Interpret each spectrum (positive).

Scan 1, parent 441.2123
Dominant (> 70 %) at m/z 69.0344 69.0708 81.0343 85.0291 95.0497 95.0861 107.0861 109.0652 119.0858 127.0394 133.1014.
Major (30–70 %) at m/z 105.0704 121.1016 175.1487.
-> Best formula C22H32O9 as [M+H]+; not identified further. Energy setting: 27.5.

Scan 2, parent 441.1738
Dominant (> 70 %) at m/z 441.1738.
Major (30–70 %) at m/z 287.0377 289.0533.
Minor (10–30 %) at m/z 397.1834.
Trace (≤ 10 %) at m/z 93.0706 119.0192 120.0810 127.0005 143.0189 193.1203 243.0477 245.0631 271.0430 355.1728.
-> C19H30NaO10+; most likely C19H30O10 as [M+Na]+. No structure assigned. Confidence 0.98. Energy setting: 27.5.

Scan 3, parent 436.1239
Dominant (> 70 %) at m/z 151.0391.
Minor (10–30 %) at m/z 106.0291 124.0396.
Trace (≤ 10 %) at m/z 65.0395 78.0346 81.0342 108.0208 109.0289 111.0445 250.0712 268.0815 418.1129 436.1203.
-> C20H22NO10+; most likely C20H21NO10 as [M+H]+. No structure assigned. Confidence 0.98. Energy setting: 27.5.

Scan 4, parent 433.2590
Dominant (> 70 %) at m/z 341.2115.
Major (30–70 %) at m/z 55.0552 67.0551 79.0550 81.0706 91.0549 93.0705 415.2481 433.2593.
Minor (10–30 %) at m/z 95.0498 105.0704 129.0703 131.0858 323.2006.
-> Composition C25H37O6+; not identified further. Confidence 1.00. Energy setting: 27.5.

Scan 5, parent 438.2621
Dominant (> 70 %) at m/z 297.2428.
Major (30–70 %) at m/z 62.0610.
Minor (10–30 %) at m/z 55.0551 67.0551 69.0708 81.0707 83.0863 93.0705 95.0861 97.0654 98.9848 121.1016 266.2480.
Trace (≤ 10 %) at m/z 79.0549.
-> Lipid: LPE 15:1 (C20H40NO7P, [M+H]+). Energy setting: 27.5.

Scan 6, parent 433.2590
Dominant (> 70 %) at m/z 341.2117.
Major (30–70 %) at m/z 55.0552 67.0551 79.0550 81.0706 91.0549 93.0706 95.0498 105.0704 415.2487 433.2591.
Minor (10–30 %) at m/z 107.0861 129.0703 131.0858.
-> Composition C25H37O6+; not identified further. Confidence 1.00. Energy setting: 27.5.

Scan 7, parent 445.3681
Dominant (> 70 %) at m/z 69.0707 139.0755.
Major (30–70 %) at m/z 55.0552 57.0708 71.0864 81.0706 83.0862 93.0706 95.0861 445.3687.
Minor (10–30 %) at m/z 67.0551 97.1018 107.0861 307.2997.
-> Composition C29H49O3+; not identified further. Confidence 0.98. Energy setting: 27.5.
Structure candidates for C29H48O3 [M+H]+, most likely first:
  Cc1c(C)c2c(c(C=O)c1O)CCC(C)(CCCC(C)CCCC(C)CCCC(C)C)O2 (8%)
  CC(=CCC1=C(C)C(=O)C2(C)OC2(C)C1=O)CCCC(C)CCCC(C)CCCC(C)C (4%)
  something else (88%)

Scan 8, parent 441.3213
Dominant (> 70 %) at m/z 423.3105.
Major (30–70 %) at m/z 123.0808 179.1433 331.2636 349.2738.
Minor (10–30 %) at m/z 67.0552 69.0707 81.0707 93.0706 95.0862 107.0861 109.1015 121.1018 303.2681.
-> C25H45O6+; most likely C25H44O6 as [M+H]+. No structure assigned. Confidence 0.94. Energy setting: 27.5.
Structure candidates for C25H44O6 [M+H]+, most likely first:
  2,3-dihydroxypropyl (Z)-9,10-diacetyloctadec-9-enoate, CCCCCCCCC(C(C)=O)=C(CCCCCCCC(=O)OCC(O)CO)C(C)=O (11%)
  something else (89%)

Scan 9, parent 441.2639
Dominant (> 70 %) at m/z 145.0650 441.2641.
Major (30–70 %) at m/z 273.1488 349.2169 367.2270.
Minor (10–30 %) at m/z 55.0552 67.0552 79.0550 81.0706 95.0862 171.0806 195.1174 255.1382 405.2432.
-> Composition C27H37O5+; not identified further. Confidence 0.93. Energy setting: 27.5.

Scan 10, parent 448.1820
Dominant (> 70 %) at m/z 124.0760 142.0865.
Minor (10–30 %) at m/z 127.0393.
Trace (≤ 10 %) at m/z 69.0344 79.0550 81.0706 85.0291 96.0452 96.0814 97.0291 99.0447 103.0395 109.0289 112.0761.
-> Tentative composition C19H30NO11+. Confidence 0.89. Energy setting: 27.5.

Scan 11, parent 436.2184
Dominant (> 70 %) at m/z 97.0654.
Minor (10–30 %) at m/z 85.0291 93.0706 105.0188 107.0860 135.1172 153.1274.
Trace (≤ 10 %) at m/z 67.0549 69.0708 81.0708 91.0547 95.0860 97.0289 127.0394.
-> C19H34NO10+; most likely C19H30O10 as [M+NH4]+. No structure assigned. Confidence 0.95. Energy setting: 27.5.
Structure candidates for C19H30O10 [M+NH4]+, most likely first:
  CC(C)C1=C(OC2OC(COC(=O)CC(=O)O)C(O)C(O)C2O)CC(C)(O)CC1 (8%)
  CC(C)C1=CC(OC2OC(COC(=O)CC(=O)O)C(O)C(O)C2O)C(C)(O)CC1 (7%)
  something else (85%)

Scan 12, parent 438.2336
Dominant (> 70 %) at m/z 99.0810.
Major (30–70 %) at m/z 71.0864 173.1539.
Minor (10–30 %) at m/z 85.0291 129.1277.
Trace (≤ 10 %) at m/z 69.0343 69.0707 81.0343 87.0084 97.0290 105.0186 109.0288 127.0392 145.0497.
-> C19H36NO10+; most likely C19H32O10 as [M+NH4]+. No structure assigned. Confidence 0.98. Energy setting: 27.5.

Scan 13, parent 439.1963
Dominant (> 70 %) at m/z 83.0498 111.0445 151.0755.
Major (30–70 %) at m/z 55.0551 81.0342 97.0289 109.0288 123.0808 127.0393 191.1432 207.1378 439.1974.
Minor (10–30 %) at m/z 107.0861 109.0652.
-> Composition C22H31O9+; not identified further. Confidence 0.96. Energy setting: 27.5.

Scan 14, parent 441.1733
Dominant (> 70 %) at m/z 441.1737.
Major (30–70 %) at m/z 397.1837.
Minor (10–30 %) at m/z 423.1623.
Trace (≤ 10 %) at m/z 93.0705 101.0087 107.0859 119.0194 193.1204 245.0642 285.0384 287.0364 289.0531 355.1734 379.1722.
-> C19H30NaO10+; most likely C19H30O10 as [M+Na]+. No structure assigned. Confidence 0.97. Energy setting: 27.5.
Structure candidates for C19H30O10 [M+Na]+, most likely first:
  CC(C)C1=CC(OC2OC(COC(=O)CC(=O)O)C(O)C(O)C2O)C(C)(O)CC1 (12%)
  C=CC(C)(O)CCC=C(C)COC1OC(COC(=O)CC(=O)O)C(O)C(O)C1O (in silico) (8%)
  something else (80%)

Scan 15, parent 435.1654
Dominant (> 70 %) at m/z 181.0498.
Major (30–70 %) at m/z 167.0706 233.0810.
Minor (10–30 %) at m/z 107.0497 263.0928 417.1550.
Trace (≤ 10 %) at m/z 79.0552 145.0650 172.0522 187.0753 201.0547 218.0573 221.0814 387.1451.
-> C22H27O9+; most likely C22H26O9 as [M+H]+. No structure assigned. Class: Furanoid lignans. Confidence 0.99. Energy setting: 27.5.
Structure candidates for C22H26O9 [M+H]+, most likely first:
  Ciwujiatone, COc1cc(C(=O)C2COC(c3cc(OC)c(O)c(OC)c3)C2CO)cc(OC)c1O (45%)
  something else (55%)

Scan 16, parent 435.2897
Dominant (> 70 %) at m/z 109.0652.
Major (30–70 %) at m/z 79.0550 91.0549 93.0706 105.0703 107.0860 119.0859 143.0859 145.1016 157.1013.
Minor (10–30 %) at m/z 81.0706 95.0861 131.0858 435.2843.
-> Level 3: related to the [M+H]+ ion of Drospirenone, CC12CCC(=O)C=C1C1CC1C1C2CCC2(C)C1C1CC1C21CCC(=O)O1, with +C5H8 (+68.0626 Da). That gives C29H38O3 ([M+H]+). The scaffold is a hypothesis. Energy setting: 27.5.

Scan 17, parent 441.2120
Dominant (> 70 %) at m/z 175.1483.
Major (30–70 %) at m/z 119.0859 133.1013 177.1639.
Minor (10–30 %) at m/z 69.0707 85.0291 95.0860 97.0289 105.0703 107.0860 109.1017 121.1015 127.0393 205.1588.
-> Composition C22H33O9+; not identified further. Confidence 0.97. Energy setting: 27.5.

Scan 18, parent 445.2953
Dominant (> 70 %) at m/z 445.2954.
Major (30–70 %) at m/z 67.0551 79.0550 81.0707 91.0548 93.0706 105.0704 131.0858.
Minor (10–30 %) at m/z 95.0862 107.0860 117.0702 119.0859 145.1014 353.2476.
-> Composition C27H41O5+; not identified further. Confidence 0.99. Energy setting: 27.5.

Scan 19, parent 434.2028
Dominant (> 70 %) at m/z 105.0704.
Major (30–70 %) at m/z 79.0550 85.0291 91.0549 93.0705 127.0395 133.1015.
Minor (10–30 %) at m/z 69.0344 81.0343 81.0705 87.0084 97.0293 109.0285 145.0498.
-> C19H32NO10+; most likely C19H28O10 as [M+NH4]+. No structure assigned. Confidence 0.98. Energy setting: 27.5.

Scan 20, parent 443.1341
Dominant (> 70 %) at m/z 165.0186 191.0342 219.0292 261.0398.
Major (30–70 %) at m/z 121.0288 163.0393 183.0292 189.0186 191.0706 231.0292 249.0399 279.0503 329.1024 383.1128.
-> Composition C23H23O9+; not identified further. Confidence 0.99. Energy setting: 27.5.

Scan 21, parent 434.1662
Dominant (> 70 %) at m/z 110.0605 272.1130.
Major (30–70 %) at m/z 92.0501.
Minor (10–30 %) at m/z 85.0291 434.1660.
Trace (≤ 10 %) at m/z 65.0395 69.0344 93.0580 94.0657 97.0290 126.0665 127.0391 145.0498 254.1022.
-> Composition C18H28NO11+; not identified further. Confidence 1.00. Energy setting: 27.5.

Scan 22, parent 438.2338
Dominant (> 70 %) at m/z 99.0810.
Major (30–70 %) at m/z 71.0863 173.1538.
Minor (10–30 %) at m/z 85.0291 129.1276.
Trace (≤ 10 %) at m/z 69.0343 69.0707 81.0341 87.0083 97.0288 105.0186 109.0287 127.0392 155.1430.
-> C19H36NO10+; most likely C19H32O10 as [M+NH4]+. No structure assigned. Confidence 0.98. Energy setting: 27.5.

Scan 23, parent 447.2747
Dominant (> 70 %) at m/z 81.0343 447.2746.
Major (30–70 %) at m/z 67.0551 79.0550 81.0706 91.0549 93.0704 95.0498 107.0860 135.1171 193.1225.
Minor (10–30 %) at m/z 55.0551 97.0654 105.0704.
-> Composition C26H39O6+; not identified further. Confidence 0.99. Energy setting: 27.5.

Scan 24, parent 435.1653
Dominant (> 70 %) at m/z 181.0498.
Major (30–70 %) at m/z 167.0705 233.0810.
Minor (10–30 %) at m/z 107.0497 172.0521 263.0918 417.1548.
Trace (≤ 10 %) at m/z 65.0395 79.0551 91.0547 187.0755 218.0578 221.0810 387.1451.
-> C22H27O9+; most likely C22H26O9 as [M+H]+. No structure assigned. Class: Furanoid lignans. Confidence 0.99. Energy setting: 27.5.
Structure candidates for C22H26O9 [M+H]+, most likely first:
  Ciwujiatone, COc1cc(C(=O)C2COC(c3cc(OC)c(O)c(OC)c3)C2CO)cc(OC)c1O (45%)
  something else (55%)

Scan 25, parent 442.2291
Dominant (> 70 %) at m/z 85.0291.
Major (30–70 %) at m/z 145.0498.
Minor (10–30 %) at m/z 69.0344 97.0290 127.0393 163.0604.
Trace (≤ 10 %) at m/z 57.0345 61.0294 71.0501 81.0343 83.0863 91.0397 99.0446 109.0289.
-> C18H36NO11+; most likely C18H32O11 as [M+NH4]+. No structure assigned. Class: Fatty Acyls. Confidence 0.98. Energy setting: 27.5.

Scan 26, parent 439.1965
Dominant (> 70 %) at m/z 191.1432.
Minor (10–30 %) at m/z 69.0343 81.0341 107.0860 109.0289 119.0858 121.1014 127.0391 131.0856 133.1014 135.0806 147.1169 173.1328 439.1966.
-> Composition C22H31O9+; not identified further. Confidence 0.98. Energy setting: 27.5.

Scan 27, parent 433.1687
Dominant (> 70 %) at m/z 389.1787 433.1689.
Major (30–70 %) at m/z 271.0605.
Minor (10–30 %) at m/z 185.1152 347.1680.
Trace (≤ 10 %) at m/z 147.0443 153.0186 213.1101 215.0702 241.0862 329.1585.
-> C17H30NaO11+; most likely C17H30O11 as [M+Na]+. No structure assigned. Confidence 0.92. Energy setting: 27.5.

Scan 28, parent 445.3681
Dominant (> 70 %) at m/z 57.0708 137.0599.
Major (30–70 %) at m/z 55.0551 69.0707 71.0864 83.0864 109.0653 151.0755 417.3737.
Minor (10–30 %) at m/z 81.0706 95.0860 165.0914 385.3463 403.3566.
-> Composition C29H49O3+; not identified further. Class: Prenol lipids. Confidence 0.96. Energy setting: 27.5.
Structure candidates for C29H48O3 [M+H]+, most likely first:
  Cc1c(OC=O)cc2c(c1C)OC(C)(CCCC(C)CCCC(C)CCCC(C)C)CC2 (8%)
  Cc1cc2c(c(C)c1OC=O)CCC(C)(CCCC(C)CCCC(C)CCCC(C)C)O2 (5%)
  CC(=O)Oc1cc(C)c2c(c1)CCC(C)(CCCC(C)CCCC(C)CCCC(C)C)O2 (4%)
  Cc1c(C)c2c(c(C=O)c1O)CCC(C)(CCCC(C)CCCC(C)CCCC(C)C)O2 (4%)
  something else (79%)

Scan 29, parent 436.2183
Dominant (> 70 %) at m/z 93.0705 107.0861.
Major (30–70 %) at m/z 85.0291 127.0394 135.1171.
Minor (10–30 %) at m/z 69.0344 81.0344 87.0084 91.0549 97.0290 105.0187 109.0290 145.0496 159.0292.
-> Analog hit: 2-[(2E)-4-hydroxy-3,7-dimethylocta-2,6-dienoxy]-6-(hydroxymethyl)oxane-3,4,5-triol | CC(C)=CCC(O)C(C)=CCOC1OC(CO)C(O)C(O)C1O | [M+NH4]+ | delta +86.0004 | +C3H2O3. Ion C19H34NO10+, neutral C19H30O10. The scaffold is a hypothesis. Energy setting: 27.5.

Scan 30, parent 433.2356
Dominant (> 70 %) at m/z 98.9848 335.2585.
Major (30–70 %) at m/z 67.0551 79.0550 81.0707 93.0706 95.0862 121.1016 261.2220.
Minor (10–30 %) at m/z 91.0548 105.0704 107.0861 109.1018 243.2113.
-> C21H38O7P+; most likely C21H37O7P as [M+H]+. No structure assigned. Class: Glycerophospholipids. Confidence 0.92. Energy setting: 27.5.

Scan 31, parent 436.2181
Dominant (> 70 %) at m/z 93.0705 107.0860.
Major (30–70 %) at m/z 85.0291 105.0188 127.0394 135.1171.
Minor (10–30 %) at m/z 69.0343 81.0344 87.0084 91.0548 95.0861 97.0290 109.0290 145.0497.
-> C19H34NO10+; most likely C19H30O10 as [M+NH4]+. No structure assigned. Confidence 0.98. Energy setting: 27.5.
Structure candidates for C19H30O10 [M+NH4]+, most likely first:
  CC(C)C1=CC(OC2OC(COC(=O)CC(=O)O)C(O)C(O)C2O)C(C)(O)CC1 (11%)
  CC(C)C1=C(OC2OC(COC(=O)CC(=O)O)C(O)C(O)C2O)CC(C)(O)CC1 (4%)
  something else (85%)

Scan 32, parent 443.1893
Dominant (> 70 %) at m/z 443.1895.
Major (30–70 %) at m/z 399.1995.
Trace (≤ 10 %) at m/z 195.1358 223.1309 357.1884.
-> C19H32NaO10+; most likely C19H32O10 as [M+Na]+. No structure assigned. Confidence 0.98. Energy setting: 27.5.

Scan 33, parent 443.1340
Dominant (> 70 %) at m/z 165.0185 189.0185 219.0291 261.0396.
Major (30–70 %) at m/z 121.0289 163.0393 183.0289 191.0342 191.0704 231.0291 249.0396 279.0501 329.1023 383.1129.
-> Composition C23H23O9+; not identified further. Confidence 0.99. Energy setting: 27.5.

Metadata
Species named by the depositors: Juncus setchuensis
Acquired on: Q Exactive
Project: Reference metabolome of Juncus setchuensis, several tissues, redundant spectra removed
